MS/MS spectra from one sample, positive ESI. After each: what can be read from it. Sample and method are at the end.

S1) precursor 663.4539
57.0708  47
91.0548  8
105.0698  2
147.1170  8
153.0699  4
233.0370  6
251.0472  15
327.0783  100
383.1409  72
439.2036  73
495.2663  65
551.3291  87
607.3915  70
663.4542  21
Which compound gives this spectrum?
Formula C42H63O4P, ion [M+H]+. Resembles Tris(2,4-di-tert-butylphenyl)phosphate (CC(C)(C)c1ccc(OP(=O)(Oc2ccc(C(C)(C)C)cc2C(C)(C)C)Oc2ccc(C(C)(C)C)cc2C(C)(C)C)c(C(C)(C)C)c1) but not peak for peak; possibly an isomer. Compound class: Organic acids and derivatives / Organic phosphoric acids and derivatives. CE 27.5.
Assigned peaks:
m/z 327.0783 C18H16O4P+
m/z 383.1409 C22H24O4P+
m/z 439.2036 C26H32O4P+
m/z 495.2663 C30H40O4P+
m/z 551.3291 C34H48O4P+
m/z 607.3915 C38H56O4P+ loss of C4H8
m/z 663.4542 C42H64O4P+ precursor

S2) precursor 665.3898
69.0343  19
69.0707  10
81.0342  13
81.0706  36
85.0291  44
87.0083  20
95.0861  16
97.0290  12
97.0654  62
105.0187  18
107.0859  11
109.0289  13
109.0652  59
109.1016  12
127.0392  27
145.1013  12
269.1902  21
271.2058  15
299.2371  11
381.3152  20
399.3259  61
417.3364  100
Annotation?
C36H57O11+; most likely C36H56O11 as [M+H]+. No structure assigned. Class: Steroids and steroid derivatives. CE 27.5.
Assigned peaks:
m/z 69.0343 C4H5O+
m/z 69.0707 C5H9+
m/z 81.0342 C5H5O+
m/z 81.0706 C6H9+
m/z 85.0291 C4H5O2+
m/z 87.0083 C3H3O3+
m/z 95.0861 C7H11+
m/z 97.0290 C5H5O2+
m/z 97.0654 C6H9O+
m/z 105.0187 C3H5O4+
m/z 107.0859 C8H11+
m/z 109.0289 C6H5O2+
m/z 109.0652 C7H9O+
m/z 109.1016 C8H13+
m/z 127.0392 C6H7O3+
m/z 145.1013 C11H13+
m/z 269.1902 C19H25O+
m/z 271.2058 C19H27O+
m/z 299.2371 C21H31O+
m/z 381.3152 C27H41O+
m/z 399.3259 C27H43O2+
m/z 417.3364 C27H45O3+

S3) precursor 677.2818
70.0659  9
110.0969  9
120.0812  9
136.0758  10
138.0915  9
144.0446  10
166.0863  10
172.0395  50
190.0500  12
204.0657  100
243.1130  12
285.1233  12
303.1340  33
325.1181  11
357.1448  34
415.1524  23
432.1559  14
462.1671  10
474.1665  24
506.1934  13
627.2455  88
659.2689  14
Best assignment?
C35H41N4O10+; most likely C35H40N4O10 as [M+H]+. No structure assigned. Class: Tetrapyrroles and derivatives. CE 27.5.
Assigned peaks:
m/z 70.0659 C4H8N+
m/z 110.0969 C7H12N+
m/z 120.0812 C8H10N+
m/z 136.0758 C8H10NO+
m/z 138.0915 C8H12NO+
m/z 144.0446 C9H6NO+
m/z 166.0863 C9H12NO2+
m/z 172.0395 C10H6NO2+
m/z 190.0500 C10H8NO3+
m/z 204.0657 C11H10NO3+
m/z 243.1130 C14H15N2O2+
m/z 285.1233 C16H17N2O3+
m/z 303.1340 C16H19N2O4+
m/z 325.1181 C18H17N2O4+
m/z 357.1448 C19H21N2O5+
m/z 415.1524 C21H23N2O7+
m/z 432.1559 C24H22N3O5+
m/z 462.1671 C25H24N3O6+
m/z 474.1665 C26H24N3O6+
m/z 506.1934 C27H28N3O7+
m/z 627.2455 C34H35N4O8+ loss of CH6O2

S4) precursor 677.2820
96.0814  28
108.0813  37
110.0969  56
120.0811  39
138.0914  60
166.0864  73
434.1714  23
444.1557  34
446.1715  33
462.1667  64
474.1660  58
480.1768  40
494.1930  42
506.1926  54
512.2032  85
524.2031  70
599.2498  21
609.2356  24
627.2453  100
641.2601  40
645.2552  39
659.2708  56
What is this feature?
C35H41N4O10+; most likely C35H40N4O10 as [M+H]+. No structure assigned. Class: Tetrapyrroles and derivatives. CE 27.5.
Assigned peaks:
m/z 96.0814 C6H10N+
m/z 108.0813 C7H10N+
m/z 110.0969 C7H12N+
m/z 120.0811 C8H10N+
m/z 138.0914 C8H12NO+
m/z 166.0864 C9H12NO2+
m/z 434.1714 C24H24N3O5+
m/z 444.1557 C25H22N3O5+
m/z 446.1715 C25H24N3O5+
m/z 462.1667 C25H24N3O6+
m/z 474.1660 C26H24N3O6+
m/z 480.1768 C25H26N3O7+
m/z 494.1930 C26H28N3O7+
m/z 506.1926 C27H28N3O7+
m/z 512.2032 C26H30N3O8+
m/z 524.2031 C27H30N3O8+
m/z 609.2356 C34H33N4O7+ loss of CH8O3
m/z 627.2453 C34H35N4O8+ loss of CH6O2
m/z 645.2552 C34H37N4O9+ loss of CH4O
m/z 659.2708 C35H39N4O9+ loss of H2O

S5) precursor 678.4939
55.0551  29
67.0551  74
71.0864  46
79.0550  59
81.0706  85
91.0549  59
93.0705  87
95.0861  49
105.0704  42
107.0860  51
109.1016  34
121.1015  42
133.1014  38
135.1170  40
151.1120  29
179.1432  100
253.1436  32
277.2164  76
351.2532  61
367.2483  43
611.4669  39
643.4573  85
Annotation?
C39H68NO8+; most likely C39H64O8 as [M+NH4]+. No structure assigned. Class: Fatty Acyls. CE 27.5.
Assigned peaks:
m/z 55.0551 C4H7+
m/z 67.0551 C5H7+
m/z 71.0864 C5H11+
m/z 79.0550 C6H7+
m/z 81.0706 C6H9+
m/z 91.0549 C7H7+
m/z 93.0705 C7H9+
m/z 95.0861 C7H11+
m/z 105.0704 C8H9+
m/z 107.0860 C8H11+
m/z 109.1016 C8H13+
m/z 121.1015 C9H13+
m/z 133.1014 C10H13+
m/z 135.1170 C10H15+
m/z 151.1120 C10H15O+
m/z 179.1432 C12H19O+
m/z 253.1436 C14H21O4+
m/z 277.2164 C18H29O2+
m/z 351.2532 C21H35O4+
m/z 367.2483 C21H35O5+
m/z 643.4573 C39H63O7+ loss of H2O + NH3

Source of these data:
Source given for the study: Solanum nigrum
MS platform: Q Exactive
Study: Reference metabolome of Solanum nigrum, several tissues, redundant spectra removed
